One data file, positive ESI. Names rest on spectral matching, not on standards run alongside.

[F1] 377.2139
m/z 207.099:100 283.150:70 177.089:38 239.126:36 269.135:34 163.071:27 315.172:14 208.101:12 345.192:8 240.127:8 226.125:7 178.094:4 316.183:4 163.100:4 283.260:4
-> C14H28N6O6, [M+H]+: COCN(CO)c1nc(N(COC)COC)nc(N(COC)COC)n1 or an isomer (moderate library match). tR 145 s.
Peak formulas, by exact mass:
283.150 C11H19N6O3+ loss of C3H10O3
269.135 C12H19N3O4+•
207.099 C8H11N6O+ loss of C6H18O5
163.071 C5H11N2O4+

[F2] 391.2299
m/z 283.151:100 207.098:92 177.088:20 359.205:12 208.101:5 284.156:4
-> Level 2: Hexa(methoxymethyl)melamine | C15H30N6O6 | [M+H]+ | COCN(COC)c1nc(N(COC)COC)nc(N(COC)COC)n1. Class: Organic nitrogen compounds > Organonitrogen compounds. tR 164 s.
Peak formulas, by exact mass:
359.205 C14H27N6O5+ loss of CH4O
283.151 C13H21N3O4+•

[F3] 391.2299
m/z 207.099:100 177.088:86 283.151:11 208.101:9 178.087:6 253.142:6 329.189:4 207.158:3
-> Level 2: Hexa(methoxymethyl)melamine | C15H30N6O6 | [M+H]+ | COCN(COC)c1nc(N(COC)COC)nc(N(COC)COC)n1. tR 163 s.
Peak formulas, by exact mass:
283.151 C13H21N3O4+•
207.099 C8H11N6O+ loss of C7H20O5
177.088 C7H9N6+

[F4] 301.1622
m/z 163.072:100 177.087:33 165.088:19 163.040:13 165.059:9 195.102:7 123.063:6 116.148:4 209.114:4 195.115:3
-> C11H21N6O4+; most likely C11H20N6O4 as [M+H]+. No structure assigned. tR 123 s.
Candidates, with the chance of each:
0.18 COCNc1nc(N(CO)COC)nc(N(CO)COC)n1 as [M+H-H2O]+
0.07 COCNc1nc(NC(C)=O)nc(N(COC)COC)n1 as [M+H]+
0.06 COCN(CO)c1nc(NCO)nc(N(COC)COC)n1 as [M+H-H2O]+
0.04 COCNc1nc(N(C)COC)nc(N(C=O)COC)n1 as [M+H]+
0.65 something else
Peak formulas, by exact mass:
177.087 C6H13N2O4+ loss of C5H8N4
165.088 C6H9N6+ loss of C5H12O4
163.072 C6H7N6+ loss of C5H14O4

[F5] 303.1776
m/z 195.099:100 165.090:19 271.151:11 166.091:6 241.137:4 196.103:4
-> Ion formula C11H23N6O4+; adduct and structure open. tR 117 s.
Peak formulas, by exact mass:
271.151 C10H19N6O3+ loss of CH4O
195.099 C9H13N3O2+•

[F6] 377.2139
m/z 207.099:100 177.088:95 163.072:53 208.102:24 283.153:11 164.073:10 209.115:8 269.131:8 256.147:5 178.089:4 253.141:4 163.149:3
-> [M+H]+ of C14H28N6O6; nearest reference COCN(CO)c1nc(N(COC)COC)nc(N(COC)COC)n1, or a close isomer. tR 146 s.
Peak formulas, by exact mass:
283.153 C13H21N3O4+•
207.099 C8H11N6O+ loss of C6H18O5
163.072 C6H7N6+

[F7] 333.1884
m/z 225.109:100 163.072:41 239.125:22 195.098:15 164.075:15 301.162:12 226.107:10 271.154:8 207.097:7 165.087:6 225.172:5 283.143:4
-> C12H25N6O5+; most likely C12H24N6O5 as [M+H]+. No structure assigned. tR 126 s.
Candidates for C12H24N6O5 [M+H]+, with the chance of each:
0.47 COCN(COC)c1nc(NCO)nc(N(COC)COC)n1
0.30 COCNc1nc(N(CO)COC)nc(N(COC)COC)n1
0.23 something else
Peak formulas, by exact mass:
301.162 C11H21N6O4+ loss of CH4O
239.125 C9H15N6O2+ loss of C3H10O3
225.172 C11H21N4O+ loss of CH4N2O4
225.109 C10H15N3O3+•
207.097 C7H15N2O5+ loss of C5H10N4
195.098 C6H15N2O5+ loss of C6H10N4

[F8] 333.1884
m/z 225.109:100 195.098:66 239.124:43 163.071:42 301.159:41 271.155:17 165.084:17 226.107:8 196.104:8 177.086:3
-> C12H25N6O5+; most likely C12H24N6O5 as [M+H]+. No structure assigned. tR 127 s.
Candidates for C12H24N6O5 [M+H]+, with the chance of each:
0.47 COCN(COC)c1nc(NCO)nc(N(COC)COC)n1
0.30 COCNc1nc(N(CO)COC)nc(N(COC)COC)n1
0.23 something else
Peak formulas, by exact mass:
301.159 C11H21N6O4+ loss of CH4O
239.124 C9H15N6O2+ loss of C3H10O3
225.109 C10H15N3O3+•
195.098 C6H15N2O5+ loss of C6H10N4

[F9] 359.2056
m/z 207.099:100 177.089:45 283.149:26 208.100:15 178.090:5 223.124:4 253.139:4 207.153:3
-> Ion formula C14H27N6O5+; adduct and structure open. Class: Organonitrogen compounds. tR 165 s.
Candidates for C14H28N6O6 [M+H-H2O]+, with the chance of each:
0.30 COCN(CO)c1nc(N(COC)COC)nc(N(COC)COC)n1
0.70 something else
Peak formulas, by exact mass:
283.149 C11H19N6O3+ loss of C3H8O2
207.099 C10H13N3O2+•

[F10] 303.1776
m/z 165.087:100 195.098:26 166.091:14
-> Ion formula C11H23N6O4+; adduct and structure open. tR 119 s.

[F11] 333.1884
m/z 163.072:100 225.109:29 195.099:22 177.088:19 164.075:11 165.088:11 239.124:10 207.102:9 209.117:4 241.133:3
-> C12H25N6O5+; most likely C12H24N6O5 as [M+H]+. No structure assigned. tR 126 s.
Candidates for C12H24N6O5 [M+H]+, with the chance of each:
0.47 COCN(COC)c1nc(NCO)nc(N(COC)COC)n1
0.30 COCNc1nc(N(CO)COC)nc(N(COC)COC)n1
0.23 something else
Peak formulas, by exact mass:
239.124 C9H15N6O2+ loss of C3H10O3
225.109 C10H15N3O3+•
195.099 C9H13N3O2+•
163.072 C6H7N6+ loss of C6H18O5

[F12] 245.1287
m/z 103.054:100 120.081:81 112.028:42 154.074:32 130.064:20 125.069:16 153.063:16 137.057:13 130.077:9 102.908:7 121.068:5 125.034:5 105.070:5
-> Ion formula C14H17N2O2+; adduct and structure open. tR 122 s.
Peak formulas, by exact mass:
154.074 C7H10N2O2+•
130.064 C9H8N+ loss of C5H9NO2
125.034 C5H5N2O2+ loss of C9H12
120.081 C8H10N+ loss of C6H7NO2
112.028 C4H4N2O2+•
105.070 C8H9+ loss of C6H8N2O2
103.054 C8H7+ loss of C6H10N2O2

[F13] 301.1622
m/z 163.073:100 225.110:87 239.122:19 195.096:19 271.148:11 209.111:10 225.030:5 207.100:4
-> C11H21N6O4+; most likely C11H20N6O4 as [M+H]+. No structure assigned. tR 124 s.
Candidates, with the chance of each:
0.18 COCNc1nc(N(CO)COC)nc(N(CO)COC)n1 as [M+H-H2O]+
0.07 COCNc1nc(NC(C)=O)nc(N(COC)COC)n1 as [M+H]+
0.06 COCN(CO)c1nc(NCO)nc(N(COC)COC)n1 as [M+H-H2O]+
0.04 COCNc1nc(N(C)COC)nc(N(C=O)COC)n1 as [M+H]+
0.65 something else
Peak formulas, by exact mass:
163.073 C6H7N6+ loss of C5H14O4

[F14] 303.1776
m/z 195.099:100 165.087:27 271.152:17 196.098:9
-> Ion formula C11H23N6O4+; adduct and structure open. tR 119 s.
Peak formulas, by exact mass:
271.152 C10H19N6O3+ loss of CH4O
195.099 C9H13N3O2+•

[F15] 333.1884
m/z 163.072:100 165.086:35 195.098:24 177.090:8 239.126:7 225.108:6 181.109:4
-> C12H25N6O5+; most likely C12H24N6O5 as [M+H]+. No structure assigned. tR 127 s.
Candidates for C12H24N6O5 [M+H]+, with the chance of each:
0.47 COCN(COC)c1nc(NCO)nc(N(COC)COC)n1
0.30 COCNc1nc(N(CO)COC)nc(N(COC)COC)n1
0.23 something else
Peak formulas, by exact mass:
239.126 C9H15N6O2+ loss of C3H10O3
195.098 C6H15N2O5+ loss of C6H10N4
165.086 C5H13N2O4+ loss of C7H12N4O

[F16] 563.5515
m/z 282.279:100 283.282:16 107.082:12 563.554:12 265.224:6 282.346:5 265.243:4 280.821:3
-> Ion formula C36H71N2O2+; adduct and structure open. Class: Fatty Acyls. tR 315 s.
Peak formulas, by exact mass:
563.554 C36H71N2O2+ precursor
282.279 C18H36NO+
107.082 C3H11N2O2+

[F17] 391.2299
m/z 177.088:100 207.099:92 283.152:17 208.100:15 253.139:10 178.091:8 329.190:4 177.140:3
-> Putatively Hexa(methoxymethyl)melamine (C15H30N6O6, [M+H]+): c1(N(COC)COC)nc(N(COC)COC)nc(N(COC)COC)n1. Compound class: Organic nitrogen compounds / Organonitrogen compounds. tR 164 s.
Peak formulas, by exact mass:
329.190 C13H25N6O4+ loss of C2H6O2
283.152 C13H21N3O4+•
253.139 C9H21N2O6+ loss of C6H10N4
177.088 C7H9N6+

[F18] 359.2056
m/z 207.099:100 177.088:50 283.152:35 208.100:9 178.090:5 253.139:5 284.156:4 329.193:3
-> Ion formula C14H27N6O5+; adduct and structure open. Class: Organonitrogen compounds. tR 168 s.
Candidates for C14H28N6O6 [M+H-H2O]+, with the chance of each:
0.30 COCN(CO)c1nc(N(COC)COC)nc(N(COC)COC)n1
0.70 something else
Peak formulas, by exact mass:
283.152 C11H19N6O3+ loss of C3H8O2
253.139 C10H17N6O2+ loss of C4H10O3
207.099 C10H13N3O2+•

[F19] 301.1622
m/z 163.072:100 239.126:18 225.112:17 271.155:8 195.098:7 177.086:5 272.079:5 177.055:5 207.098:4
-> C11H21N6O4+; most likely C11H20N6O4 as [M+H]+. No structure assigned. tR 123 s.
Candidates, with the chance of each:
0.18 COCNc1nc(N(CO)COC)nc(N(CO)COC)n1 as [M+H-H2O]+
0.07 COCNc1nc(NC(C)=O)nc(N(COC)COC)n1 as [M+H]+
0.06 COCN(CO)c1nc(NCO)nc(N(COC)COC)n1 as [M+H-H2O]+
0.04 COCNc1nc(N(C)COC)nc(N(C=O)COC)n1 as [M+H]+
0.65 something else
Peak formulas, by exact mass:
239.126 C9H15N6O2+ loss of C2H6O2
225.112 C10H15N3O3+•
207.098 C8H11N6O+ loss of C3H10O3
195.098 C7H11N6O+ loss of C4H10O3
177.086 C6H13N2O4+ loss of C5H8N4

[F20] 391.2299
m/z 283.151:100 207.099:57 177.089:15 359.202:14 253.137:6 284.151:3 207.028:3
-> Hexa(methoxymethyl)melamine, C15H30N6O6, [M+H]+, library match (level 2). SMILES COCN(COC)c1nc(N(COC)COC)nc(N(COC)COC)n1. tR 163 s.
Peak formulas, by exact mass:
359.202 C14H27N6O5+ loss of CH4O
283.151 C13H21N3O4+•
177.089 C7H9N6+

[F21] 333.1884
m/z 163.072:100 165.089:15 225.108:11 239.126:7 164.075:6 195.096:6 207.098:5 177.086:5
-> C12H25N6O5+; most likely C12H24N6O5 as [M+H]+. No structure assigned. tR 125 s.
Candidates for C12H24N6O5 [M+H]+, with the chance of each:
0.47 COCN(COC)c1nc(NCO)nc(N(COC)COC)n1
0.30 COCNc1nc(N(CO)COC)nc(N(COC)COC)n1
0.23 something else
Peak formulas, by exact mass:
207.098 C7H15N2O5+ loss of C5H10N4
195.096 C6H15N2O5+ loss of C6H10N4
177.086 C6H13N2O4+ loss of C6H12N4O
163.072 C6H7N6+ loss of C6H18O5

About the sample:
Species: Salinispora pacifica
MS platform: 6520 Quadrupole Time-of-Flight LC/MS
Preparation in this study: Cultures grown in A1 medium, extracted with ethyl acetate at day 7 and 12; LC-MS on an Agilent 6520 Q-TOF, positive ionization.
Time: day 12
Medium: A1 medium
Strain: CNT_855
Extract: ethyl acetate
Setting: isolation site: Hawaii
Data set: Salinispora chemotyping project
